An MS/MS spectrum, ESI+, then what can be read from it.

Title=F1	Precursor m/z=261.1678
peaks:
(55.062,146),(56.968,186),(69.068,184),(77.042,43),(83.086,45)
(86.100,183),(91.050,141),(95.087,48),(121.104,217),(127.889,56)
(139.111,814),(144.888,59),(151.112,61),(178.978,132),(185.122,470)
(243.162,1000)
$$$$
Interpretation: Unassigned. Observed at 1090 s.

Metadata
Source given for the study: vinegar
MS platform: Agilent 5977B,  TripleTOF5600
Sample metadata: material: commercial vinegar
Dataset: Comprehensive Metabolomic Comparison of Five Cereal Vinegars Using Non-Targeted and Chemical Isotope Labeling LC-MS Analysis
